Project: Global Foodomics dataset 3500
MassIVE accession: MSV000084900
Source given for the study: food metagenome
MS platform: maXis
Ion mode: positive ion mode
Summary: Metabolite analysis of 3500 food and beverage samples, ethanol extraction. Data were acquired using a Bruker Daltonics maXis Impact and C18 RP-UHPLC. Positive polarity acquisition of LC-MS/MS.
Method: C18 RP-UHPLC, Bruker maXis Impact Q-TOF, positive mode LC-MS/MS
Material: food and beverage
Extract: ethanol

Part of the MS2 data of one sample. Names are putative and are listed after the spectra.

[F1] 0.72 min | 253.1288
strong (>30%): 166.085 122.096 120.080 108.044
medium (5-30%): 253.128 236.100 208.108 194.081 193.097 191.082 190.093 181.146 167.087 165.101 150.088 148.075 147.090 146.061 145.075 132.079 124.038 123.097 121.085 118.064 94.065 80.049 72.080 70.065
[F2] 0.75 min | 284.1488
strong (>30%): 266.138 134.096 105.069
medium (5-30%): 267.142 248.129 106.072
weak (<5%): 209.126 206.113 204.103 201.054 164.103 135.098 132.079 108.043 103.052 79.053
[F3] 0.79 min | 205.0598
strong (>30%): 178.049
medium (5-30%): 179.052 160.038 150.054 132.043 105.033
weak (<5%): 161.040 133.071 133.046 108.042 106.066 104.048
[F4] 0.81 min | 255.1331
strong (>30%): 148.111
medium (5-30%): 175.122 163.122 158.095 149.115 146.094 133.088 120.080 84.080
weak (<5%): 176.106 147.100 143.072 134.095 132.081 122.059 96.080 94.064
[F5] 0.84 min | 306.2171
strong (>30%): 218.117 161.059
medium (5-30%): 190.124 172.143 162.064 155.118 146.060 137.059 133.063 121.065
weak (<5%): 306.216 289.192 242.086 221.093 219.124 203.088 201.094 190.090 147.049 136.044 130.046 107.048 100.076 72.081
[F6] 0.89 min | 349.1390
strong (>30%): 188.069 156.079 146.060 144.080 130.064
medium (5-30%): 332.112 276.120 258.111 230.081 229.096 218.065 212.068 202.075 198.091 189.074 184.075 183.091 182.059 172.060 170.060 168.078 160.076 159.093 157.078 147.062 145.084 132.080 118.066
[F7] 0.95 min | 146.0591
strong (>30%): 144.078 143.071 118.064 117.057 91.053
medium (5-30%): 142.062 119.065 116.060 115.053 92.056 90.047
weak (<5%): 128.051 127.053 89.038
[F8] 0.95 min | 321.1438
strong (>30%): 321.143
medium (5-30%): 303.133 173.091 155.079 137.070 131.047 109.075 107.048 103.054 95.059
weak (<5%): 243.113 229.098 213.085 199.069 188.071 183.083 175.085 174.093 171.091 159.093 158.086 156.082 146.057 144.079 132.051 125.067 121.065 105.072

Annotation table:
F1 (253.1288): Ion C11H17N4O3+, likely [M+H]+ of C11H16N4O3; structure open.
F2 (284.1488): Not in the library, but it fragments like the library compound (OCC(O)C(O)C(O)CNCCc1ccccc1) offset by +27.9949 = +CO. Ion C14H22NO5+, neutral C14H21NO5. The link is tentative.
F3 (205.0598): Ion formula C10H9N2O3+; adduct and structure open.
Structure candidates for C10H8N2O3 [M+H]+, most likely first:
  6,7-dihydroxyisoquinoline-3-carboxamide, NC(=O)c1cc2cc(O)c(O)cc2cn1, p=0.05
  7,8-dihydroxyisoquinoline-3-carboxamide, NC(=O)c1cc2ccc(O)c(O)c2cn1, p=0.05
  8-hydroxy-4-oxo-1H-quinoline-2-carboxamide, NC(=O)c1cc(O)c2cccc(O)c2n1 (in silico), p=0.03
  not listed, p=0.87
F4 (255.1331): Ion C12H19N2O4+, likely [M+H]+ of C12H18N2O4; structure open.
Structure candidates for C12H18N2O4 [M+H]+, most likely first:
  pyrraline, NC(CCCCn1c(C=O)ccc1CO)C(=O)O, p=0.30
  not listed, p=0.70
F5 (306.2171): Ion C17H28N3O2+, likely [M+H]+ of C17H27N3O2; structure open.
Structure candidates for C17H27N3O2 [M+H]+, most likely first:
  COc1ccc(C=CC(=O)NCCCNCCCCN)cc1, p=0.27
  COc1ccc(C2CC(O)=NCCCNCCCCN2)cc1 (in silico), p=0.07
  4-(4-methoxyphenyl)-1,5,9-triazacyclotridecan-2-one, COc1ccc(C2CC(=O)NCCCCNCCCN2)cc1, p=0.06
  COc1ccc(C=CC(=O)NCCCCNCCCN)cc1 (in silico), p=0.03
  not listed, p=0.57
F6 (349.1390): Ion C17H21N2O6+, likely [M+H]+ of C17H20N2O6; structure open.
F7 (146.0591): Ion formula C9H8NO+; adduct and structure open. Class: Indoles and derivatives. May be an in-source fragment.
F8 (321.1438): Ion formula C16H21N2O5+; adduct and structure open.
